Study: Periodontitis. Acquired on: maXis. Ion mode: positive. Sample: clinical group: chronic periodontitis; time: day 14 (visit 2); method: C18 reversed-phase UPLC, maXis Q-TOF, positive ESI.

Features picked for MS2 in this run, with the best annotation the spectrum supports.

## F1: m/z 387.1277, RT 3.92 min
356.0870 100 C21H14N3OS+ (loss of CH5N)
387.1295 66 C22H19N4OS+ (precursor)
328.0816 38 C21H14NOS+ (loss of CH5N3)
357.0897 29
221.0431 24 C15H9S+
299.0771 17
310.0695 15 C21H12NS+ (loss of CH7N3O)
300.0836 15 C20H14NS+ (loss of C2H5N3O)
329.0822 12
327.0723 10 C19H11N4S+ (loss of C3H8O)
295.0998 9
192.0817 8 C14H10N+
250.0440 8 C14H8N3S+
358.0856 7
219.0688 7
294.0915 5 C21H12NO+ (loss of CH7N3S)
311.0738 5
222.0459 5
267.1049 4
104.0503 4 C7H6N+ (*C=Cc1ccccn1)
298.0697 4 C20H12NS+ (loss of C2H7N3O)
Assignment: [M+H]+ of Axitinib (C22H18N4OS); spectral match. c1ccc(Sc2ccc3c(C=Cc4ccccn4)[nH]nc3c2)c(C(=O)NC)c1. Compound class: Organosulfur compounds / Thioethers.

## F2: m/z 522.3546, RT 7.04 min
184.0732 100 C5H15NO4P+
522.3529 71 C26H53NO7P+ (precursor)
498.4906 33
104.1075 29 C5H14NO+
210.9700 21
507.4845 19
228.9814 16
499.4911 16
136.9340 15
166.0657 15 C12H8N+
192.9580 14
454.9291 14
447.8004 12
507.5125 12
174.9421 12
476.2476 12
154.9403 12
393.8117 12
172.9524 11
285.2825 10 C18H37O2+
520.6158 10
520.2764 10
Assignment: lysophosphatidylcholine; LPC 18:1; C26H52NO7P; [M+H]+. Double-bond position and branching are not determined.

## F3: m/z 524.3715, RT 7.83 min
184.0735 100 C5H15NO4P+
524.3708 37 C26H55NO7P+ (precursor)
104.1069 32 C5H14NO+
125.0004 18 C2H6O4P+
185.0759 12
498.4857 7
105.1101 5
424.4847 5
414.4465 4
506.3588 4 C26H53NO6P+ (loss of H2O)
Assignment: Lipid: LPC 18:0 (C26H54NO7P, [M+H]+).

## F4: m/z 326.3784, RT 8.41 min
326.3794 100 C22H48N+ (precursor)
186.2224 31 C12H28N+
187.2246 6
184.2068 3 C12H26N+
Assignment: [M]+ of C22H48N: Didecyl-dimethylammonium, CCCCCCCCCC[N+](C)(C)CCCCCCCCCC, or an isomer much like it. Class: Organonitrogen compounds. Confidence 0.96.
Candidates for C22H48N [M]+, with the chance of each: Didecyl-dimethylammonium, CCCCCCCCCC[N+](C)(C)CCCCCCCCCC, p=0.96 | not listed, p=0.04

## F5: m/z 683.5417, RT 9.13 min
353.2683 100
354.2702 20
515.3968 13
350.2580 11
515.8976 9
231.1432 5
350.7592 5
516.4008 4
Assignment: Composition C38H76NaO8+; not identified further. Confidence 0.99.

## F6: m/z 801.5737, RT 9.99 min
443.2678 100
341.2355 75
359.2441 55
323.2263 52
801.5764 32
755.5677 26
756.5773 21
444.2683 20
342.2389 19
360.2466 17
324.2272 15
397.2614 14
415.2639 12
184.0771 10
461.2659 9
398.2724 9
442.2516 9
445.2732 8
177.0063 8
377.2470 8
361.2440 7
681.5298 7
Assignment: No annotation.

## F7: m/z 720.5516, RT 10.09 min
184.0739 100
718.5580 18
718.5891 17
359.3241 13
564.5214 13
363.3147 12
185.0742 11
362.3145 11
577.5066 11
717.5071 10
351.8765 10
313.2737 9 C19H37O3+
341.2350 9 C19H33O5+
438.7690 9
685.4330 8
539.4105 8 C28H60O7P+
378.7836 7
543.9014 7
182.8197 7
448.3122 7
518.1802 7
339.2240 7
Assignment: Fragments are those of a phosphatidylcholine. Mass fits PC 31:0, C39H78NO8P, as [M+H]+.

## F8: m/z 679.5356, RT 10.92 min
538.5163 100
536.5046 84 C34H66NO3+
539.5236 62
326.3058 51 C20H40NO2+
537.5084 43
308.2972 27 C20H38NO+
679.5403 26 C36H76N2O7P+ (precursor)
677.5229 25
520.5062 21
284.2927 21 C18H38NO+
312.2884 16 C19H38NO2+
123.1175 13 C9H15+
309.2994 13
266.2849 13 C18H36N+
109.0998 10 C8H13+
540.5256 9
313.2837 9 C18H37N2O2+
521.5133 9
327.3069 8
253.2263 8 C15H29N2O+
252.2635 7
285.2957 7
Assignment: [M+H]+ of PE-Cer 34:0;O3, C36H75N2O7P. Confidence 0.92.

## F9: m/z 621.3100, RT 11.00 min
621.3093 100 C33H51O7P2+ (precursor)
223.0517 64
565.2446 44 C29H43O7P2+ (loss of C4H8)
509.1815 44 C25H35O7P2+
279.1136 37
453.1248 19 C21H27O7P2+
335.1749 17
397.0584 15 C17H19O7P2+
271.2042 15 C19H27O+
241.0615 13 C11H14O4P+
280.1202 12
147.1159 11 C11H15+
215.1391 11
297.1214 11
205.0415 10
147.0196 10 C5H8O3P+
566.2563 10
159.0806 8 C11H11O+
321.0220 7
482.4400 7
510.1898 7
481.4212 7
Assignment: C33H51O7P2+; most likely C33H50O7P2 as [M+H]+. No structure assigned. Confidence 0.94.
Candidates for C33H50O7P2 [M+H]+, with the chance of each: CC(C)(C)c1ccc(OP2OCC3(CO2)COP(=O)(Oc2ccc(C(C)(C)C)cc2C(C)(C)C)OC3)c(C(C)(C)C)c1, p=0.11 | not listed, p=0.89

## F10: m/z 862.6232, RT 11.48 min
264.2691 100 C18H34N+
520.5092 39 C34H66NO2+
844.6123 26 C46H86NO12+ (loss of H2O)
265.2714 20
538.5177 18 C34H68NO3+
521.5098 15
252.2670 12 C17H34N+
282.2815 12 C18H36NO+
845.6143 11
539.5206 9
862.6230 8 C46H88NO13+ (precursor)
466.5332 6
283.2802 4
266.2752 4
Assignment: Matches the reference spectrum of Hex2Cer 18:1;O2/16:0: C46H87NO13, ion [M+H]+. Compound class: dihexosylceramide.

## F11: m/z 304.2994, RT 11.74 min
304.2992 100 C21H38N+ (precursor)
212.2374 17 C14H30N+ (loss of C7H8)
91.0534 12 C7H7+
158.9908 6
Assignment: Composition C21H38N+; not identified further. Class: Benzene and substituted derivatives. Confidence 1.00.

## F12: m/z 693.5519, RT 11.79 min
552.5344 100 C35H70NO3+
553.5350 43
326.3080 39 C20H40NO2+
550.5207 23 C35H68NO3+
693.5515 21 C37H78N2O7P+ (precursor)
534.5274 18 C35H68NO2+
308.2932 16 C20H38NO+
535.5303 11
184.0728 10 C5H15NO4P+
284.2964 9 C18H38NO+
340.3208 9 C21H42NO2+
551.5233 9
266.2848 9 C18H36N+
554.5424 8
327.3097 8
691.5394 7
309.2978 6
95.0883 5
532.5236 4
Assignment: Composition C37H78N2O7P+; not identified further. Class: Organic phosphoric acids and derivatives. Confidence 0.98.

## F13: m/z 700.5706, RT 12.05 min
264.2695 100 C18H34N+
682.5600 25 C40H76NO7+ (loss of H2O)
265.2728 23
252.2704 22 C17H34N+
697.4921 12
282.2828 12 C18H36NO+
184.0722 11
521.5199 10
520.5046 10 C34H66NO2+
683.5644 7
266.2717 7
455.2826 6
129.9907 6
698.4882 6
319.2207 6
698.6236 5
264.1935 5
684.5469 5 C39H74NO8+ (loss of CH4)
522.5078 5 C37H64N+
669.4778 5
150.0995 5
168.1828 5
Assignment: Fragments are those of a hexosylceramide. Mass fits HexCer 18:1;O2/16:0, C40H77NO8, as [M+H]+.

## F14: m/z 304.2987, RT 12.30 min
304.2994 100 C21H38N+ (precursor)
212.2391 36 C14H30N+ (loss of C7H8)
91.0550 21 C7H7+
213.2424 7
158.9752 7
92.0553 4
Assignment: [M]+ of C21H38N: Benzododecinium, CCCCCCCCCCCC[N+](C)(C)Cc1ccccc1, or an isomer much like it. Class: Benzene and substituted derivatives. Confidence 0.96.
Candidates for C21H38N [M]+, with the chance of each: Benzododecinium, CCCCCCCCCCCC[N+](C)(C)Cc1ccccc1, p=0.96 | not listed, p=0.04
